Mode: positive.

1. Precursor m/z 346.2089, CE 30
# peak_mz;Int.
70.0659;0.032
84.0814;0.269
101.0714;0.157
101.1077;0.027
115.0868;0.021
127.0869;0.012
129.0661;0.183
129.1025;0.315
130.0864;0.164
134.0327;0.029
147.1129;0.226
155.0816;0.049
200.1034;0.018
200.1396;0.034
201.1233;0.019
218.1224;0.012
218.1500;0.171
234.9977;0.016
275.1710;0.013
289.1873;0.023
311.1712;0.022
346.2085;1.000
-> Ion C14H28N5O5+, likely [M+H]+ of C14H27N5O5; structure open. Likely class: Polypeptides. (p = 0.97).
Chance of each structure for C14H27N5O5 [M+H]+: 0.18 CC(N)C(=O)NCC(=O)NC(C)C(=O)NC(CCCCN)C(=O)O (in silico); 0.82 none of these
Peaks: 70.0659: C4H8N+; 84.0814: C5H10N+; 101.0714: C4H9N2O+; 101.1077: C5H13N2+; 115.0868: C5H11N2O+; 129.0661: C5H9N2O2+; 129.1025: C6H13N2O+; 130.0864: C6H12NO2+; 147.1129: C6H15N2O2+; 155.0816: C7H11N2O2+; 200.1034: C8H14N3O3+; 200.1396: C9H18N3O2+; 201.1233: C9H17N2O3+; 218.1500: C9H20N3O3+; 275.1710: C11H23N4O4+ (loss of C3H5NO); 289.1873: C12H25N4O4+ (loss of C2H3NO); 311.1712: C14H23N4O4+ (loss of H2O + NH3); 346.2085: C14H28N5O5+ precursor

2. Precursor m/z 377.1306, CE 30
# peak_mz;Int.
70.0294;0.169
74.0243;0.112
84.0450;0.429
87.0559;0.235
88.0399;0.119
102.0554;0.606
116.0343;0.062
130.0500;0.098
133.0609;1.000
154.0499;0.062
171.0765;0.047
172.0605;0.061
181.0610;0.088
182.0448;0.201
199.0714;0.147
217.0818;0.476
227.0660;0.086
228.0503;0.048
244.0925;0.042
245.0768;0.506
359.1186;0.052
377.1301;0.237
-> Ion C13H21N4O9+, likely [M+H]+ of C13H20N4O9; structure open. (p = 0.98).
Chance of each structure for C13H20N4O9 [M+H]+: 0.46 Asp-Glu-Asn, NC(=O)CC(NC(=O)C(CCC(=O)O)NC(=O)C(N)CC(=O)O)C(=O)O; 0.03 Glu-Asp-Asn, NC(=O)CC(NC(=O)C(CC(=O)O)NC(=O)C(N)CCC(=O)O)C(=O)O; 0.51 none of these
Peaks: 70.0294: C3H4NO+; 74.0243: C2H4NO2+; 84.0450: C4H6NO+; 87.0559: C3H7N2O+; 88.0399: C3H6NO2+; 102.0554: C4H8NO2+; 116.0343: C4H6NO3+; 130.0500: C5H8NO3+; 133.0609: C4H9N2O3+; 154.0499: C7H8NO3+; 171.0765: C7H11N2O3+; 172.0605: C7H10NO4+; 181.0610: C8H9N2O3+; 182.0448: C8H8NO4+; 199.0714: C8H11N2O4+; 217.0818: C8H13N2O5+; 227.0660: C9H11N2O5+; 228.0503: C9H10NO6+; 244.0925: C9H14N3O5+; 245.0768: C9H13N2O6+; 377.1301: C13H21N4O9+ precursor

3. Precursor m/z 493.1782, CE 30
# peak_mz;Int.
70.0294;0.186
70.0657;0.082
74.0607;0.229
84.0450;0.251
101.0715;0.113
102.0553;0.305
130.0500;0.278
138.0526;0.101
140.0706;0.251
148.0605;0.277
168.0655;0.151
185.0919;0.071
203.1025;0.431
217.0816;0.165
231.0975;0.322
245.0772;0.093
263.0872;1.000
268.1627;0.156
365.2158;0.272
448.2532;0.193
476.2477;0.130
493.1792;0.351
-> Ion C18H29N4O12+, likely [M+H]+ of C18H28N4O12; structure open. Likely class: Polypeptides. (p = 0.95).
Chance of each structure for C18H28N4O12 [M+H]+: 0.18 CC(O)C(N)C(=O)NC(CCC(=O)O)C(=O)NC(CC(=O)O)C(=O)NC(CCC(=O)O)C(=O)O (in silico); 0.82 none of these
Peaks: 70.0294: C3H4NO+; 70.0657: C4H8N+; 74.0607: C3H8NO+; 84.0450: C4H6NO+; 101.0715: C4H9N2O+; 102.0553: C4H8NO2+; 130.0500: C5H8NO3+; 140.0706: C7H10NO2+; 148.0605: C5H10NO4+; 168.0655: C8H10NO3+; 185.0919: C8H13N2O3+; 203.1025: C8H15N2O4+; 217.0816: C8H13N2O5+; 231.0975: C9H15N2O5+; 245.0772: C9H13N2O6+; 263.0872: C9H15N2O7+; 493.1792: C18H29N4O12+ precursor

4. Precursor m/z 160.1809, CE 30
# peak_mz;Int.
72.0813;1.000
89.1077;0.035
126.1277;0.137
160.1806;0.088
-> Composition C8H22N3+; not identified further. Likely class: Organonitrogen compounds. (p = 1.00).
Peaks: 72.0813: C4H10N+ (loss of C4H12N2); 160.1806: C8H22N3+ precursor

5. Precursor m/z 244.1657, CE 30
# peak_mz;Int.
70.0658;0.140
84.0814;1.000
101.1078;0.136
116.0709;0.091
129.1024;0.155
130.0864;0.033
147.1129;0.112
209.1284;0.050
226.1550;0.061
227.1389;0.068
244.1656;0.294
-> Composition C11H22N3O3+; not identified further. Likely class: Carboxylic acids and derivatives. (p = 1.00).
Peaks: 70.0658: C4H8N+; 84.0814: C5H10N+; 101.1078: C5H13N2+; 116.0709: C5H10NO2+; 129.1024: C6H13N2O+; 147.1129: C6H15N2O2+ (loss of C5H7NO); 209.1284: C11H17N2O2+ (loss of H2O + NH3); 226.1550: C11H20N3O2+ (loss of H2O); 227.1389: C11H19N2O3+ (loss of NH3); 244.1656: C11H22N3O3+ precursor

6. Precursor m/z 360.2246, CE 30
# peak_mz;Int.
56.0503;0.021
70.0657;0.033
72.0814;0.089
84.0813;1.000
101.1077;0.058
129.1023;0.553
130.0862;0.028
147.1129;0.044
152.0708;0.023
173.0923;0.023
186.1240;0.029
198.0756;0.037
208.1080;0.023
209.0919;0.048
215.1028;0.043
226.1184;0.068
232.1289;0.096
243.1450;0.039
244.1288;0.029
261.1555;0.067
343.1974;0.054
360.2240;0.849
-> Ion C15H30N5O5+, likely [M+H]+ of C15H29N5O5; structure open. (p = 0.94).
Peaks: 72.0814: C4H10N+; 84.0813: C5H10N+; 101.1077: C5H13N2+; 129.1023: C6H13N2O+; 147.1129: C6H15N2O2+; 215.1028: C9H15N2O4+; 226.1184: C10H16N3O3+; 232.1289: C9H18N3O4+; 261.1555: C10H21N4O4+ (loss of C5H9NO); 343.1974: C15H27N4O5+ (loss of NH3); 360.2240: C15H30N5O5+ precursor

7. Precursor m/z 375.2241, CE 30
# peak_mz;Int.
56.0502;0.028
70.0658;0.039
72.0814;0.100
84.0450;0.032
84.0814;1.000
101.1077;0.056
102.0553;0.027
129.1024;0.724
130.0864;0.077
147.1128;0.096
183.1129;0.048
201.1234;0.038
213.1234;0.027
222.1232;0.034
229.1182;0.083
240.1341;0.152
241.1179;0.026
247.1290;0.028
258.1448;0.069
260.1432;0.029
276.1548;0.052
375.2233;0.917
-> Ion C16H31N4O6+, likely [M+H]+ of C16H30N4O6; structure open. (p = 0.95).
Chance of each structure for C16H30N4O6 [M+H]+: 0.49 Lys-Glu-Val, CC(C)C(NC(=O)C(CCC(=O)O)NC(=O)C(N)CCCCN)C(=O)O; 0.04 Glu-Lys-Val, CC(C)C(NC(=O)C(CCCCN)NC(=O)C(N)CCC(=O)O)C(=O)O; 0.47 none of these
Peaks: 72.0814: C4H10N+; 84.0814: C5H10N+; 101.1077: C5H13N2+; 129.1024: C6H13N2O+; 130.0864: C6H12NO2+; 147.1128: C6H15N2O2+; 183.1129: C9H15N2O2+; 229.1182: C10H17N2O4+; 240.1341: C11H18N3O3+; 258.1448: C11H20N3O4+; 276.1548: C11H22N3O5+ (loss of C5H9NO); 375.2233: C16H31N4O6+ precursor

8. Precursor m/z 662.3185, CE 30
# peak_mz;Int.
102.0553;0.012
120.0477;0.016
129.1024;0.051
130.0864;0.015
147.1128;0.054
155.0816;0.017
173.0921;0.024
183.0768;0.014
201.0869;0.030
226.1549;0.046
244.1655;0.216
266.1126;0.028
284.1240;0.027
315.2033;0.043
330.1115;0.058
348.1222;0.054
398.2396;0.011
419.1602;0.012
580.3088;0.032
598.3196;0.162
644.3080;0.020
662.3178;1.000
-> Ion C27H48N7O10S+, likely [M+H]+ of C27H47N7O10S; structure open. (p = 0.94).
Chance of each structure for C27H47N7O10S [M+H]+: 0.17 CC(NC(=O)C(N)CCC(=O)O)C(=O)NC(CCS(C)=O)C(=O)NC(C)C(=O)N1CCCC1C(=O)NC(CCCCN)C(=O)O (in silico); 0.83 none of these
Peaks: 102.0553: C4H8NO2+; 120.0477: C4H10NOS+; 129.1024: C6H13N2O+; 130.0864: C6H12NO2+; 147.1128: C6H15N2O2+; 155.0816: C7H11N2O2+; 173.0921: C7H13N2O3+; 183.0768: C8H11N2O3+; 201.0869: C8H13N2O4+; 226.1549: C11H20N3O2+; 244.1655: C11H22N3O3+; 284.1240: C12H18N3O5+; 315.2033: C14H27N4O4+; 348.1222: C13H22N3O6S+; 419.1602: C16H27N4O7S+; 580.3088: C26H42N7O8+ (loss of CH6O2S); 598.3196: C26H44N7O9+ (loss of CH4OS); 644.3080: C27H46N7O9S+ (loss of H2O); 662.3178: C27H48N7O10S+ precursor

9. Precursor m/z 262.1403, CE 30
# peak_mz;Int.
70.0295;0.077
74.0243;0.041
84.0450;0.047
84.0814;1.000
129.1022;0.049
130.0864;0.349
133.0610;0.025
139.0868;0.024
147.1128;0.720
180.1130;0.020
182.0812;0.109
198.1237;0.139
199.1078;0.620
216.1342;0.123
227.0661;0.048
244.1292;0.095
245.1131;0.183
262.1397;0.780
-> Ion C10H20N3O5+, likely [M+H]+ of C10H19N3O5; structure open. Likely class: Carboxylic acids and derivatives. (p = 0.92).
Chance of each structure for C10H19N3O5 [M+H]+: 0.48 Aspartylysine, NCCCCC(NC(=O)CC(N)C(=O)O)C(=O)O; 0.03 Alpha-Aspartyl-lysine, NCCCCC(NC(=O)C(N)CC(=O)O)C(=O)O; 0.49 none of these
Peaks: 70.0295: C3H4NO+; 74.0243: C2H4NO2+; 84.0450: C4H6NO+; 84.0814: C5H10N+; 129.1022: C6H13N2O+; 130.0864: C6H12NO2+; 147.1128: C6H15N2O2+; 182.0812: C9H12NO3+ (loss of CH8N2O2); 198.1237: C9H16N3O2+ (loss of CH2O2 + H2O); 199.1078: C9H15N2O3+ (loss of CH5NO2); 216.1342: C9H18N3O3+ (loss of CH2O2); 244.1292: C10H18N3O4+ (loss of H2O); 245.1131: C10H17N2O5+ (loss of NH3); 262.1397: C10H20N3O5+ precursor

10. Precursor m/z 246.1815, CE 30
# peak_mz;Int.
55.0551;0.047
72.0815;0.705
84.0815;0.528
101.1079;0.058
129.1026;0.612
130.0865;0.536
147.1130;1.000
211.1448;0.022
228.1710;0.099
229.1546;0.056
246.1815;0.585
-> Composition C11H24N3O3+; not identified further. Likely class: Carboxylic acids and derivatives. (p = 1.00).
Peaks: 55.0551: C4H7+; 72.0815: C4H10N+; 84.0815: C5H10N+; 101.1079: C5H13N2+; 129.1026: C6H13N2O+; 130.0865: C6H12NO2+; 147.1130: C6H15N2O2+ (loss of C5H9NO); 228.1710: C11H22N3O2+ (loss of H2O); 229.1546: C11H21N2O3+ (loss of NH3); 246.1815: C11H24N3O3+ precursor

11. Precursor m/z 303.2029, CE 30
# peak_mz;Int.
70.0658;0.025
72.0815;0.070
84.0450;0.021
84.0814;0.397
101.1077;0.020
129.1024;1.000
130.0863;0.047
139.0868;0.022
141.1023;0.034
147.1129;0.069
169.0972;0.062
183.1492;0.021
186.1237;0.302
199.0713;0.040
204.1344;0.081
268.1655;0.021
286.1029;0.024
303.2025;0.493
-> Ion C13H27N4O4+, likely [M+H]+ of C13H26N4O4; structure open. Likely class: Polypeptides. (p = 0.99).
Chance of each structure for C13H26N4O4 [M+H]+: 0.43 Gly-Lys-Val, CC(C)C(NC(=O)C(CCCCN)NC(=O)CN)C(=O)O; 0.57 none of these
Peaks: 72.0815: C4H10N+; 84.0814: C5H10N+; 129.1024: C6H13N2O+; 130.0863: C6H12NO2+; 147.1129: C6H15N2O2+; 169.0972: C8H13N2O2+; 186.1237: C8H16N3O2+; 204.1344: C8H18N3O3+ (loss of C5H9NO); 303.2025: C13H27N4O4+ precursor

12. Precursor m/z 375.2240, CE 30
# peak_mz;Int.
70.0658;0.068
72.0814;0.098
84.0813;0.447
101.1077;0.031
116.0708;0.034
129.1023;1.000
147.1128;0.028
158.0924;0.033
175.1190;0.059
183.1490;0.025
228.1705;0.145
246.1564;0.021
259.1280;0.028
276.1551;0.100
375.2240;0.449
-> Ion C16H31N4O6+, likely [M+H]+ of C16H30N4O6; structure open. (p = 0.93).
Chance of each structure for C16H30N4O6 [M+H]+: 0.49 Lys-Glu-Val, CC(C)C(NC(=O)C(CCC(=O)O)NC(=O)C(N)CCCCN)C(=O)O; 0.04 Glu-Lys-Val, CC(C)C(NC(=O)C(CCCCN)NC(=O)C(N)CCC(=O)O)C(=O)O; 0.47 none of these
Peaks: 70.0658: C4H8N+; 72.0814: C4H10N+; 84.0813: C5H10N+; 129.1023: C6H13N2O+; 175.1190: C6H15N4O2+; 228.1705: C11H22N3O2+; 276.1551: C11H22N3O5+ (loss of C5H9NO); 375.2240: C16H31N4O6+ precursor

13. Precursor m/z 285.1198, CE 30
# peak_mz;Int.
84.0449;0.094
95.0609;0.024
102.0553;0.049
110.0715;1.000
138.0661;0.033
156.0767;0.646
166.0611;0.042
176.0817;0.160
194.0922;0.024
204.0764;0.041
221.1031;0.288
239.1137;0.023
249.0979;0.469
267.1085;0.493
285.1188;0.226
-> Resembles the [M+H]+ spectrum of Ser-His (NC(CO)C(=O)NC(Cc1cnc[nH]1)C(=O)O, m/z 243.1088); the precursor differs by +C2H2O. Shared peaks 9, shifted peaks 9. That gives C11H16N4O5 ([M+H]+). The link is tentative.
Peaks: 84.0449: C4H6NO+; 95.0609: C5H7N2+; 102.0553: C4H8NO2+; 110.0715: C5H8N3+; 138.0661: C6H8N3O+; 156.0767: C6H10N3O2+; 166.0611: C7H8N3O2+; 176.0817: C9H10N3O+; 194.0922: C9H12N3O2+ (loss of C2H5NO3); 204.0764: C10H10N3O2+ (loss of CH7NO3); 221.1031: C10H13N4O2+ (loss of CH2O2 + H2O); 239.1137: C10H15N4O3+ (loss of CH2O2); 249.0979: C11H13N4O3+ (loss of 2 H2O); 267.1085: C11H15N4O4+ (loss of H2O); 285.1188: C11H17N4O5+ precursor

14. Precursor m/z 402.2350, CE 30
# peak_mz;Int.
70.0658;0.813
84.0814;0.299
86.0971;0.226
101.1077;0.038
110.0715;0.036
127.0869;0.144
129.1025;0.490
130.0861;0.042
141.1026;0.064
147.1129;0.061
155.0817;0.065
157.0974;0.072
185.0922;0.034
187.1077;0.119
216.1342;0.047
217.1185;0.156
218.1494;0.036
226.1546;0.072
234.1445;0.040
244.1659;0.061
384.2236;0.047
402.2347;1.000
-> Ion C17H32N5O6+, likely [M+H]+ of C17H31N5O6; structure open. Likely class: Polypeptides. (p = 0.96).
Peaks: 70.0658: C4H8N+; 84.0814: C5H10N+; 86.0971: C5H12N+; 101.1077: C5H13N2+; 110.0715: C5H8N3+; 127.0869: C6H11N2O+; 129.1025: C6H13N2O+; 130.0861: C6H12NO2+; 141.1026: C7H13N2O+; 147.1129: C6H15N2O2+; 155.0817: C7H11N2O2+; 157.0974: C7H13N2O2+; 185.0922: C8H13N2O3+; 187.1077: C8H15N2O3+; 216.1342: C9H18N3O3+; 217.1185: C9H17N2O4+; 218.1494: C9H20N3O3+; 226.1546: C11H20N3O2+; 234.1445: C9H20N3O4+; 244.1659: C11H22N3O3+; 384.2236: C17H30N5O5+ (loss of H2O); 402.2347: C17H32N5O6+ precursor

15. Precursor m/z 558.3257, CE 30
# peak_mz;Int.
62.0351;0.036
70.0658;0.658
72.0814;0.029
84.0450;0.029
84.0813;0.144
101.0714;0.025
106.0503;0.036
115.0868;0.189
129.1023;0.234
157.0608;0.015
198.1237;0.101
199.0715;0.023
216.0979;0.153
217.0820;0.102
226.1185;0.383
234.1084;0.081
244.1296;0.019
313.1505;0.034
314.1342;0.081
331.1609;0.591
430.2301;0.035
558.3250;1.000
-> Ion C24H44N7O8+, likely [M+H]+ of C24H43N7O8; structure open. (p = 0.96).
Chance of each structure for C24H43N7O8 [M+H]+: 0.19 CC(C)C(NC(=O)C(N)CCCCN)C(=O)N1CCCC1C(=O)NC(CCC(N)=O)C(=O)NC(CO)C(=O)O (in silico); 0.81 none of these
Peaks: 70.0658: C4H8N+; 72.0814: C4H10N+; 84.0450: C4H6NO+; 84.0813: C5H10N+; 106.0503: C3H8NO3+; 115.0868: C5H11N2O+; 129.1023: C6H13N2O+; 198.1237: C9H16N3O2+; 216.0979: C8H14N3O4+; 217.0820: C8H13N2O5+; 226.1185: C10H16N3O3+; 234.1084: C8H16N3O5+; 313.1505: C13H21N4O5+; 314.1342: C13H20N3O6+; 331.1609: C13H23N4O6+; 430.2301: C18H32N5O7+; 558.3250: C24H44N7O8+ precursor

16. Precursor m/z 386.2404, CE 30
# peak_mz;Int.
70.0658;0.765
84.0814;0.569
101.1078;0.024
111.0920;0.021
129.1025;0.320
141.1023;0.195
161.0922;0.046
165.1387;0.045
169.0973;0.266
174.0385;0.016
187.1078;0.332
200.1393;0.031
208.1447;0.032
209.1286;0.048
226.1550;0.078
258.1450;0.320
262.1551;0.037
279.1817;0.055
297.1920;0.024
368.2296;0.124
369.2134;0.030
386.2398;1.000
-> Ion C17H32N5O5+, likely [M+H]+ of C17H31N5O5; structure open. Likely class: Polypeptides. (p = 0.93).
Chance of each structure for C17H31N5O5 [M+H]+: 0.15 CC(NC(=O)C(C)NC(=O)C1CCCN1C(=O)C(N)CCCCN)C(=O)O (in silico); 0.85 none of these
Peaks: 70.0658: C4H8N+; 84.0814: C5H10N+; 129.1025: C6H13N2O+; 141.1023: C7H13N2O+; 161.0922: C6H13N2O3+; 165.1387: C10H17N2+; 169.0973: C8H13N2O2+; 187.1078: C8H15N2O3+; 200.1393: C9H18N3O2+; 208.1447: C11H18N3O+; 209.1286: C11H17N2O2+; 226.1550: C11H20N3O2+; 258.1450: C11H20N3O4+; 262.1551: C14H20N3O2+; 279.1817: C14H23N4O2+; 368.2296: C17H30N5O4+ (loss of H2O); 386.2398: C17H32N5O5+ precursor

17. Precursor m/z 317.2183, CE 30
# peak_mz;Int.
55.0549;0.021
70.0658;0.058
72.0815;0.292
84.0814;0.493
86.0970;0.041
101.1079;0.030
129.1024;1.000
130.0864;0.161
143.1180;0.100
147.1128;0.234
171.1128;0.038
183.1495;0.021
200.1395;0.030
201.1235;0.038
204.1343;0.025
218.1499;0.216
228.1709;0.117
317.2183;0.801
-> Ion C14H29N4O4+, likely [M+H]+ of C14H28N4O4; structure open. (p = 0.99).
Peaks: 70.0658: C4H8N+; 72.0815: C4H10N+; 84.0814: C5H10N+; 86.0970: C5H12N+; 129.1024: C6H13N2O+; 130.0864: C6H12NO2+; 143.1180: C7H15N2O+; 147.1128: C6H15N2O2+; 218.1499: C9H20N3O3+ (loss of C5H9NO); 228.1709: C11H22N3O2+ (loss of C3H7NO2); 317.2183: C14H29N4O4+ precursor

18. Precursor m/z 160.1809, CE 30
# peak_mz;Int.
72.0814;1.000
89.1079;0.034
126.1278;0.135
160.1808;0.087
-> Composition C8H22N3+; not identified further. (p = 1.00).
Peaks: 72.0814: C4H10N+ (loss of C4H12N2); 160.1808: C8H22N3+ precursor

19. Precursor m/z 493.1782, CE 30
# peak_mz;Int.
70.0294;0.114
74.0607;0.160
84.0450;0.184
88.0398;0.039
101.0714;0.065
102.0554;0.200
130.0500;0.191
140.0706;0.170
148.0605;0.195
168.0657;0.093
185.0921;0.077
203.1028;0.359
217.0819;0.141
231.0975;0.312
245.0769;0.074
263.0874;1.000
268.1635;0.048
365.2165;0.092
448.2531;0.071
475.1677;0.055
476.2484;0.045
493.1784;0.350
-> Ion C18H29N4O12+, likely [M+H]+ of C18H28N4O12; structure open. Likely class: Polypeptides. (p = 0.98).
Chance of each structure for C18H28N4O12 [M+H]+: 0.18 CC(O)C(N)C(=O)NC(CCC(=O)O)C(=O)NC(CC(=O)O)C(=O)NC(CCC(=O)O)C(=O)O (in silico); 0.82 none of these
Peaks: 70.0294: C3H4NO+; 74.0607: C3H8NO+; 84.0450: C4H6NO+; 101.0714: C4H9N2O+; 102.0554: C4H8NO2+; 130.0500: C5H8NO3+; 140.0706: C7H10NO2+; 148.0605: C5H10NO4+; 168.0657: C8H10NO3+; 185.0921: C8H13N2O3+; 203.1028: C8H15N2O4+; 217.0819: C8H13N2O5+; 231.0975: C9H15N2O5+; 245.0769: C9H13N2O6+; 263.0874: C9H15N2O7+; 475.1677: C18H27N4O11+ (loss of H2O); 493.1784: C18H29N4O12+ precursor

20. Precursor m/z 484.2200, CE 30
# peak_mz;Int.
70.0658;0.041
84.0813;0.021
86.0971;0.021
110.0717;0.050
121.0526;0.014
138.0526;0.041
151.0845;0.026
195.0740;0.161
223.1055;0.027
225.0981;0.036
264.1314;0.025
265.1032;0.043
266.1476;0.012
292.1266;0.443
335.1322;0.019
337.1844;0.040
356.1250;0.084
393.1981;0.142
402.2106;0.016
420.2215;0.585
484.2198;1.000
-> Ion C19H35N5NaO6S+, likely [M+Na]+ of C19H35N5O6S; structure open. Another ion of the same compound would help confirm this. (p = 0.91).
Peaks: 70.0658: C4H8N+; 110.0717: C5H8N3+; 138.0526: C5H9NNaO2+; 151.0845: C6H12N2NaO+; 195.0740: C7H12N2NaO3+; 223.1055: C9H16N2NaO3+; 225.0981: C9H13N4O3+; 292.1266: C12H19N3NaO4+; 337.1844: C14H26N4NaO4+; 356.1250: C13H23N3NaO5S+; 393.1981: C16H28N5NaO5+•; 420.2215: C18H31N5NaO5+ (loss of CH4OS); 484.2198: C19H35N5NaO6S+ precursor

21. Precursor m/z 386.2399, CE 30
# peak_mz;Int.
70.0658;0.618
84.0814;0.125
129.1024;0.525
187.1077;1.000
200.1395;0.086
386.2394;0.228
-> Ion C17H32N5O5+, likely [M+H]+ of C17H31N5O5; structure open. (p = 1.00).
Chance of each structure for C17H31N5O5 [M+H]+: 0.14 CC(NC(=O)C1CCCN1C(=O)C(C)NC(=O)C(N)CCCCN)C(=O)O (in silico); 0.03 CC(N)C(=O)NC(CCCCN)C(=O)N1CCCC1C(=O)NC(C)C(=O)O (in silico); 0.83 none of these
Peaks: 70.0658: C4H8N+; 84.0814: C5H10N+; 129.1024: C6H13N2O+; 187.1077: C8H15N2O3+; 200.1395: C9H18N3O2+; 386.2394: C17H32N5O5+ precursor

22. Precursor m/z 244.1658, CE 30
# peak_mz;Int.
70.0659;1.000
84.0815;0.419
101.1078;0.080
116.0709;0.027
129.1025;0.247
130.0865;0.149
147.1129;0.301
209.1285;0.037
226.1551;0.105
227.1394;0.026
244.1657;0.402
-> Composition C11H22N3O3+; not identified further. May be an in-source fragment. (p = 1.00).
Peaks: 70.0659: C4H8N+; 84.0815: C5H10N+; 101.1078: C5H13N2+; 129.1025: C6H13N2O+; 130.0865: C6H12NO2+; 147.1129: C6H15N2O2+ (loss of C5H7NO); 226.1551: C11H20N3O2+ (loss of H2O); 244.1657: C11H22N3O3+ precursor

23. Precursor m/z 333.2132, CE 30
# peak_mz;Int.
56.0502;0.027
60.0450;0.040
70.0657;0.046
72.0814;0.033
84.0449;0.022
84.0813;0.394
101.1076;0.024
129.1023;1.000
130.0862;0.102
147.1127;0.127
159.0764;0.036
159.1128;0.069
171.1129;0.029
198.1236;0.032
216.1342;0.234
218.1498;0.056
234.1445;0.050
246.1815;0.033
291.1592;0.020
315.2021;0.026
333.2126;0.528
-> Ion C14H29N4O5+, likely [M+H]+ of C14H28N4O5; structure open. Likely class: Polypeptides. (p = 0.99).
Chance of each structure for C14H28N4O5 [M+H]+: 0.44 Ser-Lys-Val, CC(C)C(NC(=O)C(CCCCN)NC(=O)C(N)CO)C(=O)O; 0.56 none of these
Peaks: 60.0450: C2H6NO+; 70.0657: C4H8N+; 84.0813: C5H10N+; 129.1023: C6H13N2O+; 130.0862: C6H12NO2+; 147.1127: C6H15N2O2+; 159.1128: C7H15N2O2+; 216.1342: C9H18N3O3+; 218.1498: C9H20N3O3+; 234.1445: C9H20N3O4+ (loss of C5H9NO); 333.2126: C14H29N4O5+ precursor

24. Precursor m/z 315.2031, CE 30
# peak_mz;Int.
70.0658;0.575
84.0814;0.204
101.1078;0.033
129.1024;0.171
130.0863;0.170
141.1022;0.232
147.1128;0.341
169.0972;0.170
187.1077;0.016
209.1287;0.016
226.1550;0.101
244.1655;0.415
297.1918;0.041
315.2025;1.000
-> C14H26N4O4, seen as [M+H]+. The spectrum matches alanylprolyllysine, N1(C(=O)C(C)N)CCCC1C(=O)NC(CCCCN)C(=O)O (MSI level 2). Belongs to Organic Polymers > Polypeptides.
Peaks: 70.0658: C4H8N+ pyrrolinium (proline/pyrrolidine immonium); 84.0814: C5H10N+; 101.1078: C5H13N2+; 129.1024: C6H13N2O+; 130.0863: C6H12NO2+; 141.1022: C7H13N2O+; 147.1128: C6H15N2O2+; 169.0972: C8H13N2O2+; 187.1077: C8H15N2O3+; 209.1287: C11H17N2O2+; 226.1550: C11H20N3O2+ (loss of C3H7NO2); 244.1655: C11H22N3O3+ (loss of C3H5NO); 297.1918: C14H25N4O3+ (loss of H2O); 315.2025: C14H27N4O4+ precursor

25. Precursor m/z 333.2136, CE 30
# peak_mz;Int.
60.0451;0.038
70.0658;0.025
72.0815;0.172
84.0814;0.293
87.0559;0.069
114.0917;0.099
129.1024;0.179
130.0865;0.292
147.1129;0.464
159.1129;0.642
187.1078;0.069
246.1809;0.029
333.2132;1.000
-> Ion C14H29N4O5+, likely [M+H]+ of C14H28N4O5; structure open. Likely class: Polypeptides. (p = 1.00).
Chance of each structure for C14H28N4O5 [M+H]+: 0.45 serylvalyllysine, CC(C)C(NC(=O)C(N)CO)C(=O)NC(CCCCN)C(=O)O; 0.55 none of these
Peaks: 60.0451: C2H6NO+; 72.0815: C4H10N+; 84.0814: C5H10N+; 87.0559: C3H7N2O+; 114.0917: C6H12NO+; 129.1024: C6H13N2O+; 130.0865: C6H12NO2+; 147.1129: C6H15N2O2+; 159.1129: C7H15N2O2+; 187.1078: C8H15N2O3+; 246.1809: C11H24N3O3+ (loss of C3H5NO2); 333.2132: C14H29N4O5+ precursor
